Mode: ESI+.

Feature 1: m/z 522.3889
strong (>30%): 104.106 [C5H14NO+] 184.071 [C5H15NO4P+] 522.386 [C27H57NO6P+ (precursor)]
medium (5-30%): 86.096 [C5H12N+] 124.999 [C2H6O4P+] 185.073 381.295
weak (<5%): 109.099 341.174 342.180 520.372
Assignment: [M+H]+ of LPC O-19:1, C27H56NO6P. Estimated probability 0.92. Observed at 7.7 min.

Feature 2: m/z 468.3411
strong (>30%): 294.312 [C20H40N+]
medium (5-30%): 98.983 [H4O4P+] 142.026 155.009 [C3H8O5P+] 173.021 295.317 312.324 [C20H42NO+] 313.326 327.324 [C21H43O2+] 392.287 [C20H43NO4P+] 425.302 [C21H46O6P+] 448.317 466.324
weak (<5%): 393.288
Assignment: Ion formula C23H51NO6P+; adduct and structure open. Likely class: Glycerophospholipids. Possibly formed in the source. Estimated probability 0.99. Observed at 7.7 min.

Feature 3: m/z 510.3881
strong (>30%): 104.106 [C5H14NO+] 184.071 [C5H15NO4P+] 510.388 [C26H57NO6P+ (precursor)]
medium (5-30%): 86.096 [C5H12N+] 105.109 124.998 [C2H6O4P+] 185.075
weak (<5%): 166.061 367.318
Assignment: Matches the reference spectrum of LPC O-18:0: C26H56NO6P, ion [M+H]+. Belongs to ether lysophosphatidylcholine. Observed at 7.8 min.

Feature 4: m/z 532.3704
strong (>30%): 473.297 [C23H47NaO6P+]
medium (5-30%): 104.106 [C5H14NO+] 146.980 [C2H5NaO4P+] 393.333 474.300 532.371 [C26H56NNaO6P+ (precursor)]
weak (<5%): 86.095 [C5H12N+] 475.302 529.363
Assignment: C26H56NO6P, seen as [M+Na]+: LPC O-18:0. Compound class: ether lysophosphatidylcholine. Observed at 7.8 min.

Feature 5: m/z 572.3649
strong (>30%): 513.290 [C25H47NaO7P+]
medium (5-30%): 86.097 [C5H12N+] 104.106 [C5H14NO+] 146.979 184.071 367.317 514.294 572.367 [C28H56NNaO7P+ (precursor)]
weak (<5%): 303.668 368.320 469.267 503.236 514.214 515.301
Assignment: Ion C28H56NNaO7P+, likely [M+Na]+ of C28H56NO7P; structure open. Estimated probability 0.99. Observed at 7.9 min.

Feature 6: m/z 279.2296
strong (>30%): 81.070 [C6H9+] 95.085 [C7H11+] 109.100 [C8H13+] 123.115 [C9H15+]
medium (5-30%): 67.055 [C5H7+] 79.053 [C6H7+] 93.070 [C7H9+] 107.083 [C8H11+] 121.100 [C9H13+] 131.084 [C10H11+] 133.099 [C10H13+] 135.114 137.131 [C10H17+] 147.116 [C11H15+]
Assignment: Lipid FA 18:3 (C18H30O2, [M+H]+), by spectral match. Observed at 8.2 min.

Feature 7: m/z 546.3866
strong (>30%): 487.313 [C24H49NaO6P+]
medium (5-30%): 104.106 [C5H14NO+] 146.982 [C4H4O4P+] 184.073 488.316 546.386 [C27H58NNaO6P+ (precursor)]
weak (<5%): 86.096 [C5H12N+] 317.177 335.187 485.254 489.321
Assignment: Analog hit: LPC O-18:0 | [M+Na]+ | delta +14.0157 | +CH2. Ion C27H58NNaO6P+, neutral C27H58NO6P. The scaffold is a hypothesis. Observed at 8.2 min.

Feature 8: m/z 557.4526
strong (>30%): 95.084 [C7H11+] 109.100 [C8H13+] 123.117 [C9H15+] 279.229 [C18H31O2+] 499.312
medium (5-30%): 81.070 [C6H9+] 133.101 [C10H13+] 135.116 [C10H15+] 137.132 [C10H17+] 261.219 [C18H29O+] 277.215 [C18H29O2+] 280.232 290.686 557.453 [C36H61O4+ (precursor)]
Assignment: Ion formula C36H61O4+; adduct and structure open. Likely class: Fatty Acyls. Estimated probability 1.00. Observed at 8.2 min.

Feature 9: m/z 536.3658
strong (>30%): 395.351 [C25H47O3+]
medium (5-30%): 104.106 321.315 363.176 364.356 [C24H46NO+] 396.357 497.278 498.281
weak (<5%): 107.085 121.099 135.111 303.303 397.358 419.228
Assignment: Fragments are those of a lysophosphatidylethanolamine. Mass fits LPE 22:1, C27H54NO7P, as [M+H]+. The chain is known only by its carbons and double bonds. Observed at 8.3 min.

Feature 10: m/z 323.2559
strong (>30%): 305.246 [C20H33O2+] 323.255 [C20H35O3+ (precursor)]
medium (5-30%): 93.069 [C7H9+] 95.085 [C7H11+] 107.085 [C8H11+] 109.100 [C8H13+] 111.079 121.101 [C9H13+] 123.079 [C8H11O+] 139.111 [C9H15O+] 167.141 [C11H19O+] 179.141 [C12H19O+] 277.249 [C19H33O+] 306.251
Assignment: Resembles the [M+H]+ spectrum of 8-[3-oxo-2-[(E)-pent-2-enyl]cyclopenten-1-yl]octanoic acid (CCC=CCC1=C(CCCCCCCC(=O)O)CCC1=O, m/z 293.2111); the precursor differs by +C2H6. That gives C20H34O3 ([M+H]+). The scaffold is a hypothesis. Observed at 8.6 min.

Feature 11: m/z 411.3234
strong (>30%): 173.095 [C12H13O+] 191.105 [C12H15O2+]
medium (5-30%): 145.098 [C11H13+] 174.098 175.109 [C12H15O+] 187.109 [C13H15O+] 192.105 209.131 [C16H17+] 213.128 215.141 [C15H19O+] 227.140 [C16H19O+] 393.314 [C28H41O+] 394.313 411.325 [C28H43O2+ (precursor)]
Assignment: Ion formula C28H43O2+; adduct and structure open. Likely class: Steroids and steroid derivatives. Estimated probability 1.00. Observed at 9.0 min.

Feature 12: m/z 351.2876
strong (>30%): 333.278 [C22H37O2+] 351.287 [C22H39O3+ (precursor)]
medium (5-30%): 95.085 [C7H11+] 107.085 [C8H11+] 109.100 [C8H13+] 121.100 [C9H13+] 123.115 [C9H15+] 149.131 [C11H17+] 163.147 [C12H19+] 167.141 [C11H19O+] 179.141 [C12H19O+] 277.218 305.283 [C21H37O+] 334.281
Assignment: Ion C22H39O3+, likely [M+H]+ of C22H38O3; structure open. Estimated probability 0.76. Observed at 9.2 min.
Ranked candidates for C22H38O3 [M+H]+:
- 3,4-Dimethyl-5-pentyl-2-furanundecanoic acid, CCCCCc1oc(CCCCCCCCCCC(=O)O)c(C)c1C: 0.50
- something else: 0.50

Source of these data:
Source given for the study: food metagenome
Mass spectrometer: maXis
Run details: material: food; method: C18 reverse phase, positive ESI, maXis Impact HD; extract: ethanol-water
Study: GFOP - Food - Plate1-26;28
